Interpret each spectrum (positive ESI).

MsmsSpectrum(id=1, z="1+", precursor=780.5930, masses=[184.073, 294.316, 307.299, 361.274, 389.305, 392.292, 420.325, 512.312, 639.572, 748.622, 762.580, 778.120, 780.589], heights=[3, 1, 1, 2, 37, 16, 1, 2, 10, 18, 1, 1, 100], label=["C5H15NO4P+", "", "", "C23H37O3+", "C25H41O3+", "C20H43NO4P+", "", "C27H47NO6P+", "C43H75O3+ (loss of C2H8NO4P)", "", "", "", "C45H83NO7P+ (precursor)"])
Result: The ion is C45H83NO7P+. Elutes at 7.7 min.

MsmsSpectrum(id=2, z="1+", precursor=658.5424, masses=[147.117, 195.036, 203.179, 237.081, 263.237, 269.226, 287.237, 307.298, 311.260, 337.274, 338.276, 339.288, 361.273, 508.284, 600.510, 618.525, 623.502, 635.540, 641.514, 658.541], heights=[2, 3, 7, 3, 2, 8, 13, 9, 2, 95, 6, 5, 16, 12, 7, 6, 11, 87, 41, 100], label=["", "", "C15H23+", "", "", "C20H29+", "C20H31O+", "C21H39O+", "", "C21H37O3+", "", "C21H39O3+", "C23H37O3+", "", "", "", "C41H67O4+ (loss of H2O + NH3)", "", "C41H69O5+ (loss of NH3)", "C41H72NO5+ (precursor)"])
Result: Head-group and chain ions give diacylglycerol: DG 18:2_20:4, C41H68O5, [M+NH4]+. Double-bond positions are not determined. Elutes at 7.2 min.

MsmsSpectrum(id=3, z="1+", precursor=824.6182, masses=[184.074, 679.568, 746.607, 762.597, 796.615, 804.570, 820.521, 820.623, 822.011, 824.617], heights=[17, 1, 1, 1, 2, 1, 1, 11, 1, 100], label=["C5H15NO4P+", "", "", "", "", "", "", "", "", "C47H87NO8P+ (precursor)"])
Result: The ion is C47H87NO8P+. Elutes at 7.1 min.

MsmsSpectrum(id=4, z="1+", precursor=756.5887, masses=[184.073, 313.274, 339.290, 364.261, 365.306, 367.321, 379.286, 381.301, 390.276, 392.293, 393.337, 418.310, 490.331, 599.504, 615.573, 616.177, 659.526, 676.552, 702.547, 702.654, 738.581, 756.590], heights=[4, 1, 4, 3, 11, 19, 4, 1, 11, 4, 5, 2, 1, 3, 11, 1, 2, 12, 4, 2, 1, 100], label=["C5H15NO4P+", "C19H37O3+", "C21H39O3+", "C18H39NO4P+", "C23H41O3+", "C23H43O3+", "C23H39O4+", "C23H41O4+", "C20H41NO4P+", "", "C25H45O3+", "C22H45NO4P+", "C25H49NO6P+", "", "C41H75O3+ (loss of C2H8NO4P)", "", "", "", "C39H77NO7P+ (loss of C4H6)", "", "C43H81NO6P+ (loss of H2O)", "C43H83NO7P+ (precursor)"])
Result: The ion is C43H83NO7P+. Elutes at 7.7 min.

MsmsSpectrum(id=5, z="1+", precursor=716.5604, masses=[280.299, 293.286, 311.260, 313.274, 325.274, 327.289, 339.291, 353.307, 378.277, 390.277, 404.290, 406.310, 462.299, 523.472, 523.597, 575.503, 575.539, 698.549, 714.296, 716.560], heights=[1, 1, 4, 3, 1, 3, 41, 3, 21, 2, 2, 3, 2, 45, 2, 3, 14, 2, 1, 100], label=["", "", "C19H35O3+", "C19H37O3+", "", "C20H39O3+", "C21H39O3+", "C22H41O3+", "C19H41NO4P+", "", "", "C21H45NO4P+", "C23H45NO6P+", "C33H63O4+ (loss of C7H16NO3P)", "", "C37H67O4+ (loss of C3H12NO3P)", "C38H71O3+ (loss of C2H8NO4P)", "C40H77NO6P+ (loss of H2O)", "", "C40H79NO7P+ (precursor)"])
Result: Ion C40H79NO7P+, likely [M+H]+ of C40H78NO7P; structure open. Class: Glycerophospholipids. Elutes at 7.4 min.

MsmsSpectrum(id=6, z="1+", precursor=676.5510, masses=[261.223, 262.253, 263.238, 313.275, 339.289, 377.270, 379.285, 381.301, 405.303, 407.316, 563.505, 571.473, 598.543, 599.504, 616.182, 626.590, 641.511, 644.534, 644.596, 659.527, 676.554], heights=[2, 1, 3, 1, 1, 5, 43, 7, 2, 2, 6, 3, 2, 18, 10, 4, 1, 2, 1, 14, 100], label=["C18H29O+", "", "C18H31O+", "", "", "C23H37O4+", "C23H39O4+", "C23H41O4+", "", "C25H43O4+", "C36H67O4+ (loss of C5H7NO2)", "C37H63O4+ (loss of C4H11NO2)", "", "C39H67O4+ (loss of C2H7NO2)", "", "", "", "", "", "C41H71O6+ (loss of NH3)", "C41H74NO6+ (precursor)"])
Result: The ion is C41H74NO6+. Elutes at 7.7 min.

MsmsSpectrum(id=7, z="1+", precursor=728.5608, masses=[292.300, 337.274, 339.290, 364.262, 365.306, 390.277, 392.293, 462.297, 587.541, 710.548, 726.264, 728.560], heights=[2, 3, 50, 1, 4, 27, 1, 3, 15, 2, 1, 100], label=["", "C21H37O3+", "C21H39O3+", "", "C23H41O3+", "", "", "C23H45NO6P+", "C39H71O3+ (loss of C2H8NO4P)", "C41H77NO6P+ (loss of H2O)", "", "C41H79NO7P+ (precursor)"])
Result: The ion is C41H79NO7P+. Elutes at 7.2 min.

MsmsSpectrum(id=8, z="1+", precursor=584.5266, masses=[252.268, 264.270, 282.281, 285.243, 311.259, 313.275, 339.289, 530.532, 548.541, 549.488, 566.549, 567.495, 584.525], heights=[4, 38, 6, 30, 35, 41, 29, 3, 23, 100, 2, 12, 42], label=["", "C18H34N+", "C18H36NO+", "C17H33O3+", "C19H35O3+", "C19H37O3+", "C21H39O3+", "", "", "C35H65O4+ (loss of H2O + NH3)", "", "", "C35H70NO5+ (precursor)"])
Result: The ion is C35H70NO5+. Class: Glycerolipids. Elutes at 7.4 min.

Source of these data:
Organism: Rattus norvegicus
Preparation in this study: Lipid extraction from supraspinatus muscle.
Material: supraspinatus muscle
Health: rotator cuff tear
Setting: right shoulder
Time: 30 days after surgery
Study: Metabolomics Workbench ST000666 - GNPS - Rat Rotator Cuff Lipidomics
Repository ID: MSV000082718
